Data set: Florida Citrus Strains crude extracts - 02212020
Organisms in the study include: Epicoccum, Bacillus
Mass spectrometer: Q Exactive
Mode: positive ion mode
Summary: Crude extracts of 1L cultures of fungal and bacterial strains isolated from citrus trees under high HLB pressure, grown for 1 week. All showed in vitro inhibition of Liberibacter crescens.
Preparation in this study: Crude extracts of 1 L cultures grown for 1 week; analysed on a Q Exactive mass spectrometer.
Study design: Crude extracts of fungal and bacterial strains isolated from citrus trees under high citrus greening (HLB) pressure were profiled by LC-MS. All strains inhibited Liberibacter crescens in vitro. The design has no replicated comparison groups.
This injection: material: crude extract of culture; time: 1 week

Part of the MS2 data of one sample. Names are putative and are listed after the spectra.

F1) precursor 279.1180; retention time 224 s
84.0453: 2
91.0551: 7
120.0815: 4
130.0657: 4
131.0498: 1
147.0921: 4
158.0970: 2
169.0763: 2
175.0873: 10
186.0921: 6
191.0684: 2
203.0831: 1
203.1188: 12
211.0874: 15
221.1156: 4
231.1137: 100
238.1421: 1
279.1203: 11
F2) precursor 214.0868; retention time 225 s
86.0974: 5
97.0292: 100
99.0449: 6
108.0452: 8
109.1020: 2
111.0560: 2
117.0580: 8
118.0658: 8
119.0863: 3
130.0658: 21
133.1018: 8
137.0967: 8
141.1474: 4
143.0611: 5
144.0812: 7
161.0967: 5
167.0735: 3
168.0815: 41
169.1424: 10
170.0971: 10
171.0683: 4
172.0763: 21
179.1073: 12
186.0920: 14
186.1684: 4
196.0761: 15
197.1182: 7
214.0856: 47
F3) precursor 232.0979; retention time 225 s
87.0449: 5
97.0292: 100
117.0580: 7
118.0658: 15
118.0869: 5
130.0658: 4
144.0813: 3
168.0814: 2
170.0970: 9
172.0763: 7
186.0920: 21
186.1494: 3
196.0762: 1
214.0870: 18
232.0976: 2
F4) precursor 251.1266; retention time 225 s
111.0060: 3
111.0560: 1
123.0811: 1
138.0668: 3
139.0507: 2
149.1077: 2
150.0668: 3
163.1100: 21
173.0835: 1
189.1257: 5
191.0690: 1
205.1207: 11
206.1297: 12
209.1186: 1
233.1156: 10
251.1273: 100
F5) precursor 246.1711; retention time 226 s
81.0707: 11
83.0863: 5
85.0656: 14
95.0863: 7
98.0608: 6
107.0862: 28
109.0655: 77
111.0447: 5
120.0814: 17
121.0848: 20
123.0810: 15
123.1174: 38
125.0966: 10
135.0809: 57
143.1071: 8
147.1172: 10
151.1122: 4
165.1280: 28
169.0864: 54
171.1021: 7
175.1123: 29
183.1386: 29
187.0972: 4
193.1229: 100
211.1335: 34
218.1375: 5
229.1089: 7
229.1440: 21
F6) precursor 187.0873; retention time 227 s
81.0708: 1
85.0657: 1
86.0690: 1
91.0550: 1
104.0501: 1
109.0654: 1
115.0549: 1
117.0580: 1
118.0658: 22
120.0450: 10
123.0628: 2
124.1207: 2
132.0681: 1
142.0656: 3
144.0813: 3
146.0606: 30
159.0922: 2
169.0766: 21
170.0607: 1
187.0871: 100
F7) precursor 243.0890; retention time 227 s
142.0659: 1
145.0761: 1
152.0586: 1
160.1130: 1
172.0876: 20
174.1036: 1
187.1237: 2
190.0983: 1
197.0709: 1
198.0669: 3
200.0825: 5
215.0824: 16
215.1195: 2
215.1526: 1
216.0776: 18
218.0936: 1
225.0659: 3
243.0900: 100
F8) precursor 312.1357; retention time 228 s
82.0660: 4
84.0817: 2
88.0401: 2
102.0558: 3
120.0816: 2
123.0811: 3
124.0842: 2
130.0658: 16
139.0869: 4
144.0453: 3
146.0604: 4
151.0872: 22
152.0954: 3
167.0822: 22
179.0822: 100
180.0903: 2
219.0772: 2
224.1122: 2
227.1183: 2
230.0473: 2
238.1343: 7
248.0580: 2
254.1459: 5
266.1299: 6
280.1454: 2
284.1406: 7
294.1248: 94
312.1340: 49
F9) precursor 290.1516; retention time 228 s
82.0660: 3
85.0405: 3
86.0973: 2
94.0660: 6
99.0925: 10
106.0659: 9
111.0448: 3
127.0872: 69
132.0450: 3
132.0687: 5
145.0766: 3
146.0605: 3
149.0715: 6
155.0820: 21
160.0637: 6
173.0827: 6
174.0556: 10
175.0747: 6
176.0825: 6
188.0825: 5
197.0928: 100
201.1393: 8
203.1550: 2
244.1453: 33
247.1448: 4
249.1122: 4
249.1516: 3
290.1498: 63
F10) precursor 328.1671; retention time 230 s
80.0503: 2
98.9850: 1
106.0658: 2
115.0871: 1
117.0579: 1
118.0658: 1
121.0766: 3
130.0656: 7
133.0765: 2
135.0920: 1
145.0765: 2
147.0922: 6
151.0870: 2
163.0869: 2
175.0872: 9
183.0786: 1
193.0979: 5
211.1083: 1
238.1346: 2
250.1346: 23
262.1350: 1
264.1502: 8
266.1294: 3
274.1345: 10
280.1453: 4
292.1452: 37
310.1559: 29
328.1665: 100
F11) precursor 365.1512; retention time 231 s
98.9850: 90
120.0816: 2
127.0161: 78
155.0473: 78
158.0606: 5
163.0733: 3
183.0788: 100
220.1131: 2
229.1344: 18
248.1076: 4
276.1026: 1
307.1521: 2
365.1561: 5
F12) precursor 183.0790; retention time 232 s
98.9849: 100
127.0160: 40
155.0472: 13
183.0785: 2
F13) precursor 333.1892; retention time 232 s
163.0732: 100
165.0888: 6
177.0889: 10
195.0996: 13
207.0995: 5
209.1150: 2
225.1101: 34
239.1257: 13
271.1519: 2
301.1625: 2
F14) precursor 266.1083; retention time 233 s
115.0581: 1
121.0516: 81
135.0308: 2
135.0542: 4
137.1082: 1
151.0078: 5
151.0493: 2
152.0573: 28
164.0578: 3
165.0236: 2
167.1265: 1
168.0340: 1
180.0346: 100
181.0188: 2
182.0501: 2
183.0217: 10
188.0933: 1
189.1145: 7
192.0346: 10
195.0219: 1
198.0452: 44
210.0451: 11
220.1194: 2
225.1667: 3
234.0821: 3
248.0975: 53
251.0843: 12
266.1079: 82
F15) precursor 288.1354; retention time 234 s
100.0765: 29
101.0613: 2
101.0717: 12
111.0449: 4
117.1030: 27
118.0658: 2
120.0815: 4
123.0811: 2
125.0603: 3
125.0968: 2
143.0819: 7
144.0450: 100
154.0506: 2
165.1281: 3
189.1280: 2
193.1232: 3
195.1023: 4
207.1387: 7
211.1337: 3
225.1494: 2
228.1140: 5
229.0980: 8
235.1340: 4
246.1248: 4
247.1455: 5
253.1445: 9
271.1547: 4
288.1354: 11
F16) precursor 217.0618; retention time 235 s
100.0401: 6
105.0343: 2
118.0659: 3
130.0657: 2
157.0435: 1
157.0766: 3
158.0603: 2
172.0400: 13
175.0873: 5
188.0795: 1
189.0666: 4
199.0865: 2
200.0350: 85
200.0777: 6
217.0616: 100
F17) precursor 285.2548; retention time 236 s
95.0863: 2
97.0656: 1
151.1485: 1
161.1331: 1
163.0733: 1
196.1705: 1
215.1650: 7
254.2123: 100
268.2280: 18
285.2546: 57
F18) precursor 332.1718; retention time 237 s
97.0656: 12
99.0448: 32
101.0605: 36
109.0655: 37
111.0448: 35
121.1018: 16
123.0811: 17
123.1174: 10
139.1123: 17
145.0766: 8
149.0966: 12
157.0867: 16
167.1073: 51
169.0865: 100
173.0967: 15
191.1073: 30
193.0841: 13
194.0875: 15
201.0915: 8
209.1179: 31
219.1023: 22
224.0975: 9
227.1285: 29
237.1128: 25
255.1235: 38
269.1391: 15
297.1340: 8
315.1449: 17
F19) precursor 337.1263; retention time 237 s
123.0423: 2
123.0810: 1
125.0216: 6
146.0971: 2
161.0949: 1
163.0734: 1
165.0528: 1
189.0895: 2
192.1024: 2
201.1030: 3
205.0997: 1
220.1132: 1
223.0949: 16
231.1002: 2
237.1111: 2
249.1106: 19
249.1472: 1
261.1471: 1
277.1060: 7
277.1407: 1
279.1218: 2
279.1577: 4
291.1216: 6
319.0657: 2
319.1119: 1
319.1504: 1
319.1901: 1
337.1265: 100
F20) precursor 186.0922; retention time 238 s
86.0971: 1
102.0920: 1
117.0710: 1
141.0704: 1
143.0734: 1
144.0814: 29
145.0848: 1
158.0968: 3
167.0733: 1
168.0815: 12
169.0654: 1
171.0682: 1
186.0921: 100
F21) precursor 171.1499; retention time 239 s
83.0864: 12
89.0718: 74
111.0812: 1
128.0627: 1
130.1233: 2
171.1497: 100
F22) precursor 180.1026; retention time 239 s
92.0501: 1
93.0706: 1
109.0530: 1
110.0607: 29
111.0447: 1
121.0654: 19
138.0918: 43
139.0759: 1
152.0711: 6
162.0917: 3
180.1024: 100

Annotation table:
F1 (279.1180): C14H19N2O2S+; most likely C14H18N2O2S as [M+H]+. No structure assigned.
Fragment ions: 279.1203 = precursor; 231.1137 = C13H15N2O2+ (CH4S lost); 211.0874 = C13H11N2O+ (CH8OS lost); 203.1188 = C12H15N2O+ (C2H4OS lost); 186.0921 = C12H12NO+ (C2H7NOS lost); 175.0873 = C10H11N2O+; 147.0921 = C9H11N2+; 91.0551 = C7H7+
Ranked candidates for C14H18N2O2S [M+H]+: 3-benzyl-6-(2-methylsulfanylethyl)piperazine-2,5-dione, CSCCC1NC(=O)C(Cc2ccccc2)NC1=O (in silico) 21%; something else 79%
F2 (214.0868): The ion is C13H12NO2+.
Fragment ions: 214.0856 = precursor; 196.0761 = C13H10NO+ (H2O lost); 186.0920 = C12H12NO+ (CO lost); 172.0763 = C11H10NO+ (C2H2O lost); 170.0971 = C12H12N+ (CO2 lost); 168.0815 = C12H10N+ (CH2O2 lost); 144.0812 = C10H10N+ (C3H2O2 lost); 130.0658 = C9H8N+ (C4H4O2 lost); 118.0658 = C8H8N+ (C5H4O2 lost); 108.0452 = C6H6NO+; 99.0449 = C5H7O2+; 97.0292 = C5H5O2+
F3 (232.0979): C13H14NO3+; most likely C13H13NO3 as [M+H]+. No structure assigned.
Fragment ions: 232.0976 = precursor; 214.0870 = C13H12NO2+ (H2O lost); 186.0920 = C12H12NO+ (CH2O2 lost); 172.0763 = C11H10NO+ (C2H4O2 lost); 170.0970 = C12H12N+ (CH2O3 lost); 118.0658 = C8H8N+; 97.0292 = C5H5O2+; 87.0449 = C4H7O2+
F4 (251.1266): C12H20NaO4+; most likely C12H20O4 as [M+Na]+. No structure assigned.
Fragment ions: 251.1273 = precursor; 233.1156 = C12H18NaO3+ (H2O lost); 205.1207 = C11H18NaO2+ (CH2O2 lost); 191.0690 = C9H12NaO3+ (C3H8O lost); 189.1257 = C11H18NaO+ (CH2O3 lost); 163.1100 = C9H16NaO+ (C3H4O3 lost); 123.0811 = C8H11O+; 111.0060 = C3H4NaO3+
F5 (246.1711): The ion is C12H24NO4+.
Fragment ions: 229.1440 = C12H21O4+ (NH3 lost); 211.1335 = C12H19O3+ (H2O + NH3 lost); 193.1229 = C12H17O2+ (2 H2O + NH3 lost); 187.0972 = C9H15O4+ (C3H9N lost); 183.1386 = C11H19O2+ (CH5NO2 lost); 175.1123 = C12H15O+ (H9NO3 lost); 171.1021 = C9H15O3+ (C3H9NO lost); 169.0864 = C9H13O3+ (C3H11NO lost); 165.1280 = C11H17O+ (CH7NO3 lost); 151.1122 = C10H15O+ (C2H9NO3 lost); 147.1172 = C11H15+ (CH9NO4 lost); 143.1071 = C8H15O2+; 135.0809 = C9H11O+; 125.0966 = C8H13O+; 123.1174 = C9H15+; 123.0810 = C8H11O+; 111.0447 = C6H7O2+; 109.0655 = C7H9O+; 107.0862 = C8H11+; 95.0863 = C7H11+; 85.0656 = C5H9O+; 83.0863 = C6H11+; 81.0707 = C6H9+
F6 (187.0873): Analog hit: Indolelactic acid | O=C(O)C(O)Cc1c[nH]c2ccccc12 | [M+H-H2O]+ | delta -0.9840 | +HN -O. Ion formula C11H11N2O+. The scaffold is a hypothesis.
Fragment ions: 187.0871 = precursor; 170.0607 = C11H8NO+ (NH3 lost); 169.0766 = C11H9N2+ (H2O lost); 159.0922 = C10H11N2+ (CO lost); 146.0606 = C9H8NO+ (C2H3N lost); 144.0813 = C10H10N+ (HNCO lost); 142.0656 = C10H8N+ (CH3NO lost); 118.0658 = C8H8N+ (C3H3NO lost); 115.0549 = C9H7+ (C2H4N2O lost); 91.0550 = C7H7+ (C4H4N2O lost)
F7 (243.0890): lumichrome, Cc1cc2nc3[nH]c(=O)[nH]c(=O)c3nc2cc1C; C12H10N4O2, [M+H]+. No standard was run. Likely class: Pteridines and derivatives.
Fragment ions: 243.0900 = precursor; 216.0776 = C11H10N3O2+ (HCN lost); 200.0825 = C11H10N3O+ (HNCO lost); 198.0669 = C11H8N3O+ (CH3NO lost); 172.0876 = C10H10N3+ (C2HNO2 lost)
Ranked candidates for C12H10N4O2 [M+H]+: lumichrome, Cc1cc2nc3[nH]c(=O)[nH]c(=O)c3nc2cc1C 91%; something else 9%
F8 (312.1357): C17H18N3O3+; most likely C17H17N3O3 as [M+H]+. No structure assigned. Likely class: Indoles and derivatives.
Fragment ions: 312.1340 = precursor; 294.1248 = C17H16N3O2+ (H2O lost); 284.1406 = C16H18N3O2+ (CO lost); 266.1299 = C16H16N3O+ (CH2O2 lost); 238.1343 = C15H16N3+ (C2H2O3 lost); 179.0822 = C9H11N2O2+; 167.0822 = C8H11N2O2+; 151.0872 = C8H11N2O+; 139.0869 = C7H11N2O+; 130.0658 = C9H8N+; 82.0660 = C5H8N+
F9 (290.1516): C15H20N3O3+; most likely C15H19N3O3 as [M+H]+. No structure assigned.
Fragment ions: 290.1498 = precursor; 244.1453 = C14H18N3O+ (CH2O2 lost); 201.1393 = C13H17N2+ (C2H3NO3 lost); 197.0928 = C9H13N2O3+ (C6H7N lost); 188.0825 = C10H10N3O+; 176.0825 = C9H10N3O+; 174.0556 = C10H8NO2+; 155.0820 = C7H11N2O2+; 149.0715 = C8H9N2O+; 127.0872 = C6H11N2O+; 106.0659 = C7H8N+; 99.0925 = C5H11N2+; 94.0660 = C6H8N+
F10 (328.1671): C18H22N3O3+; most likely C18H21N3O3 as [M+H]+. No structure assigned.
Fragment ions: 328.1665 = precursor; 310.1559 = C18H20N3O2+ (H2O lost); 292.1452 = C18H18N3O+ (2 H2O lost); 280.1453 = C17H18N3O+ (CH4O2 lost); 274.1345 = C18H16N3+ (3 H2O lost); 266.1294 = C16H16N3O+ (C2H6O2 lost); 264.1502 = C17H18N3+ (CH2O2 + H2O lost); 250.1346 = C16H16N3+ (C2H6O3 lost); 238.1346 = C15H16N3+ (C3H6O3 lost); 193.0979 = C10H13N2O2+; 175.0872 = C10H11N2O+; 163.0869 = C9H11N2O+; 151.0870 = C8H11N2O+; 147.0922 = C9H11N2+; 145.0765 = C9H9N2+; 133.0765 = C8H9N2+; 130.0656 = C9H8N+; 121.0766 = C7H9N2+; 106.0658 = C7H8N+; 80.0503 = C5H6N+
F11 (365.1512): The ion is C12H31O8P2+.
Fragment ions: 183.0788 = C6H16O4P+; 155.0473 = C4H12O4P+; 127.0161 = C2H8O4P+; 98.9850 = H4O4P+
F12 (183.0790): Triethyl phosphate, CCOP(=O)(OCC)OCC; C6H15O4P, [M+H]+. No standard was run.
Fragment ions: 183.0785 = precursor; 155.0472 = C4H12O4P+ (C2H4 lost); 127.0160 = C2H8O4P+ (C4H8 lost); 98.9849 = H4O4P+ (C6H12 lost)
Ranked candidates for C6H15O4P [M+H]+: Triethyl phosphate, CCOP(=O)(OCC)OCC 98%; something else 2%
F13 (333.1892): C12H25N6O5+; most likely C12H24N6O5 as [M+H]+. No structure assigned.
Fragment ions: 239.1257 = C9H15N6O2+ (C3H10O3 lost); 207.0995 = C7H15N2O5+; 177.0889 = C7H9N6+; 165.0888 = C6H9N6+; 163.0732 = C6H7N6+
Ranked candidates for C12H24N6O5 [M+H]+: COCN(COC)c1nc(NCO)nc(N(COC)COC)n1 47%; COCNc1nc(N(CO)COC)nc(N(COC)COC)n1 30%; something else 23%
F14 (266.1083): The ion is C11H16N5OS+.
Fragment ions: 266.1079 = precursor; 251.0843 = C10H13N5OS+•; 248.0975 = C11H14N5S+ (H2O lost); 210.0451 = C7H8N5OS+ (C4H8 lost); 198.0452 = C6H8N5OS+ (C5H8 lost); 192.0346 = C7H6N5S+ (C4H10O lost); 189.1145 = C10H13N4+ (CH3NOS lost); 180.0346 = C6H6N5S+ (C5H10O lost); 152.0573 = C5H6N5O+; 151.0078 = C5H3N4S+; 121.0516 = C5H5N4+
F15 (288.1354): The ion is C15H18N3O3+.
Fragment ions: 288.1354 = precursor; 229.0980 = C13H13N2O2+ (C2H5NO lost); 228.1140 = C13H14N3O+ (C2H4O2 lost); 144.0450 = C9H6NO+; 143.0819 = C6H11N2O2+; 117.1030 = C5H13N2O+; 101.0717 = C4H9N2O+; 100.0765 = C5H10NO+
F16 (217.0618): The ion is C11H9N2O3+.
Fragment ions: 217.0616 = precursor; 200.0350 = C11H6NO3+ (NH3 lost); 189.0666 = C10H9N2O2+ (CO lost); 172.0400 = C10H6NO2+ (CH3NO lost)
F17 (285.2548): C16H33N2O2+; most likely C16H32N2O2 as [M+H]+. No structure assigned.
Fragment ions: 285.2546 = precursor; 268.2280 = C16H30NO2+ (NH3 lost); 254.2123 = C15H28NO2+ (CH5N lost)
F18 (332.1718): C15H26NO7+; most likely C15H22O7 as [M+NH4]+. No structure assigned.
Fragment ions: 315.1449 = C15H23O7+ (NH3 lost); 297.1340 = C15H21O6+ (H2O + NH3 lost); 269.1391 = C14H21O5+ (CH5NO2 lost); 255.1235 = C13H19O5+ (C2H7NO2 lost); 237.1128 = C13H17O4+ (C2H9NO3 lost); 227.1285 = C12H19O4+; 219.1023 = C13H15O3+; 209.1179 = C12H17O3+; 201.0915 = C13H13O2+; 191.1073 = C12H15O2+; 173.0967 = C12H13O+; 169.0865 = C9H13O3+; 167.1073 = C10H15O2+; 157.0867 = C8H13O3+; 149.0966 = C10H13O+; 139.1123 = C9H15O+; 123.1174 = C9H15+; 123.0811 = C8H11O+; 121.1018 = C9H13+; 111.0448 = C6H7O2+; 109.0655 = C7H9O+; 101.0605 = C5H9O2+; 99.0448 = C5H7O2+; 97.0656 = C6H9O+
F19 (337.1263): C15H22NaO7+; most likely C15H22O7 as [M+Na]+. No structure assigned.
Fragment ions: 337.1265 = precursor; 291.1216 = C14H20NaO5+ (CH2O2 lost); 279.1218 = C13H20NaO5+ (C2H2O2 lost); 277.1060 = C13H18NaO5+ (C2H4O2 lost); 249.1472 = C13H22NaO3+ (C2O4 lost); 249.1106 = C12H18NaO4+ (C3H4O3 lost); 237.1111 = C11H18NaO4+; 231.1002 = C12H16NaO3+; 223.0949 = C10H16NaO4+; 189.0895 = C10H14NaO2+; 165.0528 = C7H10NaO3+; 163.0734 = C8H12NaO2+; 161.0949 = C9H14NaO+; 125.0216 = C4H6NaO3+; 123.0810 = C8H11O+; 123.0423 = C5H8NaO2+
F20 (186.0922): C12H12NO+; most likely C12H11NO as [M+H]+. No structure assigned.
Fragment ions: 186.0921 = precursor; 169.0654 = C12H9O+ (NH3 lost); 168.0815 = C12H10N+ (H2O lost); 158.0968 = C11H12N+ (CO lost); 144.0814 = C10H10N+ (C2H2O lost)
F21 (171.1499): C9H19N2O+; most likely C9H18N2O as [M+H]+. No structure assigned.
Fragment ions: 171.1497 = precursor; 89.0718 = C3H9N2O+ (C6H10 lost); 83.0864 = C6H11+ (C3H8N2O lost)
F22 (180.1026): Level 2: phenacetin | C10H13NO2 | [M+H]+ | CCOc1ccc(NC(C)=O)cc1 Ambiguous: propham (CC(C)OC(=O)Nc1ccccc1) fits too.
Fragment ions: 180.1024 = precursor; 162.0917 = C10H12NO+ (H2O lost); 152.0711 = C8H10NO2+ (C2H4 lost); 139.0759 = C8H11O2+ (C2H3N lost); 138.0918 = C8H12NO+ (C2H2O lost); 111.0447 = C6H7O2+ (C4H7N lost); 110.0607 = C6H8NO+ (C4H6O lost)
